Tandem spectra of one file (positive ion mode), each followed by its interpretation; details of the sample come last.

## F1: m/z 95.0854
53.0389/95 C4H5+ (loss of C3H6)
55.0545/312 C4H7+ (loss of C3H4)
65.0386/78 C5H5+ (loss of C2H6)
67.0543/999 C5H7+ (loss of C2H4)
68.0494/42
77.0385/21
80.0620/22
91.0541/34
93.0698/142
95.0854/786 precursor
Annotation?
The ion is C7H11+. (p = 1.00). Eluted at 0.0 min.

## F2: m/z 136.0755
80.0495/73 C5H6N+ (loss of C3H4O)
91.0541/999 C7H7+ (loss of CH3NO)
94.0397/52
108.0447/58 C6H6NO+ (loss of C2H4)
109.0104/29
118.0649/254 C8H8N+ (loss of H2O)
119.0351/146
119.0488/96 C8H7O+ (loss of NH3)
119.0724/47
136.0752/248 precursor
Best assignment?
The ion is C8H10NO+. (p = 1.00). Eluted at 0.1 min.

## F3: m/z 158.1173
56.0497/391 C3H6N+
69.0699/198 C5H9+ (loss of C3H7NO2)
70.0651/363 C4H8N+ (loss of C4H8O2)
84.0443/305 C4H6NO+ (loss of C4H10O)
84.0807/177 C5H10N+ (loss of C3H6O2)
86.0963/305 C5H12N+ (loss of C3H4O2)
102.0548/186 C4H8NO2+ (loss of C4H8)
112.0755/564 C6H10NO+ (loss of C2H6O)
112.1119/999 C7H14N+ (loss of CH2O2)
158.1171/362 precursor
Identity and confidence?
The ion is C8H16NO2+. (p = 1.00). Eluted at 0.1 min.

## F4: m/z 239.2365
55.0544/308 C4H7+
57.0701/999 C4H9+
67.0543/565 C5H7+
69.0699/315 C5H9+
71.0855/529 C5H11+
81.0698/610 C6H9+
83.0854/297 C6H11+
85.1011/272 C6H13+
95.0854/880 C7H11+
109.1010/278 C8H13+
Annotation?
The ion is C16H31O+. (p = 1.00). Eluted at 0.1 min.

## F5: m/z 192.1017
91.0542/144 C7H7+
103.0542/106 C8H7+ (loss of C3H7NO2)
105.0698/242 C8H9+ (loss of C3H5NO2)
118.0650/140 C8H8N+ (loss of C3H6O2)
120.0807/363 C8H10N+ (loss of C3H4O2)
121.0647/113
129.0695/95 C10H9+ (loss of CH5NO2)
146.0599/510 C9H8NO+ (loss of C2H6O)
146.0962/999 C10H12N+ (loss of CH2O2)
192.1000/208 precursor
What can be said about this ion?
Level 3: related to the [M+H]+ ion of 2-Hydroxy-N-phenylpropanamide, CC(O)C(=O)Nc1ccccc1, with +C2H2 (+26.0157 Da). Formula C11H13NO2, [M+H]+. Treat the relationship as a lead only. Eluted at 0.1 min.

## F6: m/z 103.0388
53.0389/448
57.0337/521 C3H5O+ (loss of CH2O2)
57.0700/175
60.0445/236
61.0286/207 C2H5O2+ (loss of C2H2O)
75.0441/370 C3H7O2+ (loss of CO)
85.0283/999 C4H5O2+ (loss of H2O)
86.0236/181
95.0490/405
103.0391/547 precursor
What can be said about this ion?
C4H7O3+; most likely C4H6O3 as [M+H]+. No structure assigned. (p = 0.97). Eluted at 0.1 min.
Structure candidates for C4H6O3 [M+H]+, most likely first: 2-Oxobutyric acid, CCC(=O)C(=O)O, p=12%; 3-hydroxy-2-methoxyprop-2-enal, COC(C=O)=CO, p=10%; Methyl pyruvate, COC(=O)C(C)=O, p=5%; Acetoacetic acid, CC(=O)CC(=O)O, p=4%; not listed, p=69%

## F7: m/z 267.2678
55.0545/386 C4H7+
57.0701/977 C4H9+
67.0543/688 C5H7+
69.0698/442 C5H9+
71.0855/673 C5H11+
81.0698/808 C6H9+
83.0854/355 C6H11+
85.1011/309 C6H13+
95.0854/999 C7H11+
109.1012/494 C8H13+
Annotation?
Precursor ion composition C18H35O+; no structure assigned. Eluted at 0.1 min.

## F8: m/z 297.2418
55.0545/590 C4H7+
57.0701/668 C4H9+
67.0543/669 C5H7+
69.0699/891 C5H9+
71.0855/527 C5H11+
81.0698/999 C6H9+
83.0854/586 C6H11+
93.0698/542 C7H9+
95.0854/912 C7H11+
97.1011/479 C7H13+
Best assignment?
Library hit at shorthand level: FA 18:2;O | C18H32O3 | [M+H]+. Eluted at 0.1 min.

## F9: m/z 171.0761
55.0545/724 C4H7+
69.0699/457 C5H9+
72.0443/999 C3H6NO+ (loss of C4H5NO2)
72.0807/577 C4H10N+ (loss of C3HNO3)
83.0854/455 C6H11+ (loss of CN2O3)
84.0443/721 C4H6NO+ (loss of C3H5NO2)
86.0963/311
89.0708/760 C3H9N2O+ (loss of C4H2O2)
126.0548/311 C6H8NO2+ (loss of CH3NO)
126.0912/254
Identity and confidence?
The ion is C7H11N2O3+. (p = 1.00). Eluted at 0.1 min.
Structure candidates for C7H12N2O4 [M+H-H2O]+, most likely first: Aceglutamide, CC(=O)NC(CCC(N)=O)C(=O)O, p=15%; not listed, p=85%

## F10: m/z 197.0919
67.0543/412 C5H7+
70.0651/693 C4H8N+
72.0807/522 C4H10N+
81.0698/577 C6H9+
84.0443/999 C4H6NO+
86.0599/647 C4H8NO+
86.0963/409
95.0853/625 C7H11+
98.0599/477 C5H8NO+ (loss of C4H5NO2)
197.0923/579 precursor
What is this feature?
The ion is C9H13N2O3+. (p = 0.97). Eluted at 0.1 min.

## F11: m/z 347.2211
81.0699/243 C6H9+
93.0697/177 C7H9+
95.0855/246 C7H11+
105.0697/191 C8H9+
119.0854/170 C9H11+
187.1113/180 C13H15O+
293.1895/227 C21H25O+ (loss of 3 H2O)
311.1996/259 C21H27O2+ (loss of 2 H2O)
329.2112/437 C21H29O3+ (loss of H2O)
347.2208/999 precursor
What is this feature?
The ion is C21H31O4+. (p = 1.00). Eluted at 0.1 min.
Structure candidates for C21H30O4 [M+H]+, most likely first: CC(=O)C1CCC2C3=CC(=O)C4CC(O)CCC4(C)C3C(O)CC12C, p=8%; CC(=O)C1CCC2C3C(=O)C=C4CC(O)CCC4(C)C3C(O)CC12C, p=7%; CC(=O)C1CCC2C3=CC(=O)C4CC(O)C(O)CC4(C)C3CCC12C, p=4%; CC(=O)C1(O)CCC2C3C(=O)C=C4CC(O)CCC4(C)C3CCC21C, p=4%; not listed, p=77%

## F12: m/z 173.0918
67.0543/555 C5H7+
71.0492/470 C4H7O+
81.0699/581 C6H9+ (loss of CH4N2O3)
84.0443/652 C4H6NO+ (loss of C3H7NO2)
84.0806/672 C5H10N+ (loss of C2H3NO3)
86.0962/578 C5H12N+ (loss of C2HNO3)
95.0854/771
99.0553/466 C4H7N2O+ (loss of C3H6O2)
127.0862/999 C6H11N2O+ (loss of CH2O2)
155.0809/554 C7H11N2O2+ (loss of H2O)
Annotation?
The ion is C7H13N2O3+. (p = 0.96). Eluted at 0.1 min.

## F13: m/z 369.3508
67.0542/327 C5H7+
81.0697/498 C6H9+
93.0697/249 C7H9+
95.0855/607 C7H11+
105.0698/329 C8H9+
109.1010/499 C8H13+
135.1163/264 C10H15+
147.1164/476 C11H15+
161.1322/367 C12H17+
369.3503/999 precursor
Best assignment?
The ion is C27H45+. (p = 1.00). Eluted at 0.1 min.

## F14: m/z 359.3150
55.0545/262 C4H7+
57.0701/999 C4H9+
67.0542/366 C5H7+
69.0699/291 C5H9+
71.0854/784 C5H11+
81.0697/547 C6H9+
85.1012/365 C6H13+
95.0853/737 C7H11+
109.1010/302 C8H13+
341.3046/806 C21H41O3+ (loss of H2O)
Best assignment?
C21H43O4+; most likely C21H42O4 as [M+H]+. No structure assigned. Likely class: Glycerolipids. (p = 0.98). Eluted at 0.1 min.

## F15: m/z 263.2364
67.0543/634 C5H7+
81.0698/825 C6H9+
91.0542/320 C7H7+
93.0700/367 C7H9+
95.0854/811 C7H11+
109.1011/418 C8H13+
119.0853/290 C9H11+
133.1010/283 C10H13+
245.2258/615 C18H29+ (loss of H2O)
263.2368/999 precursor
What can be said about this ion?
The ion is C18H31O+. (p = 1.00). Eluted at 0.1 min.

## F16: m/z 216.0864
70.0653/221 C4H8N+
72.0807/280 C4H10N+
73.0283/999 C3H5O2+
84.0443/352 C4H6NO+
86.0962/304 C5H12N+
91.0542/102 C7H7+
98.0598/66 C5H8NO+
105.0699/108 C8H9+
144.0652/574 C6H10NO3+ (loss of C3H4O2)
216.0870/239 precursor
Best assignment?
The ion is C9H14NO5+. (p = 0.99). Eluted at 0.1 min.

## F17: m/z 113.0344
53.0025/27 C3HO+ (loss of CH4N2O)
67.0543/31
68.0131/19
68.0495/33
69.0335/416
70.0287/634 C3H4NO+ (loss of HNCO)
85.0757/20
95.0238/55 C4H3N2O+ (loss of H2O)
96.0078/411 C4H2NO2+ (loss of NH3)
113.0344/999 precursor
Annotation?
The ion is C4H5N2O2+. (p = 1.00). Eluted at 0.1 min.

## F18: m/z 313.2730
57.0701/992 C4H9+
67.0542/371 C5H7+
69.0699/266 C5H9+
71.0856/530 C5H11+
81.0699/589 C6H9+
83.0857/359 C6H11+
91.0540/248 C7H7+
95.0854/666 C7H11+
109.1010/339 C8H13+
313.2744/999 precursor
What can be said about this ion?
The ion is C19H37O3+. (p = 1.00). Eluted at 0.1 min.

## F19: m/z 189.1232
72.0807/999 C4H10N+
86.0963/322 C5H12N+
91.0540/215 C7H7+ (loss of CH10N2O3)
105.0698/174
118.0649/132 C8H8N+ (loss of H9NO3)
118.0859/116 C5H12NO2+ (loss of C3H5NO)
120.0804/184
133.1009/126
144.0805/231
189.1255/163
What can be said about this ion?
C8H17N2O3+; most likely C8H16N2O3 as [M+H]+. No structure assigned. (p = 0.97). Eluted at 0.1 min.

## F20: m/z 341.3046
55.0545/206 C4H7+
57.0701/811 C4H9+
67.0542/203 C5H7+
69.0698/230 C5H9+
71.0855/576 C5H11+
81.0698/374 C6H9+
85.1010/251 C6H13+
95.0853/399 C7H11+
97.1010/219 C7H13+
341.3044/999 precursor
What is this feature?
The ion is C21H41O3+. (p = 1.00). Eluted at 0.2 min.

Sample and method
Mass spectrometer: Q Exactive
Sample metadata: method: C8 reverse phase, positive mode, Q Exactive ddMS2; run type: blank
Project: Mice GIMap Small-Intestine Positive
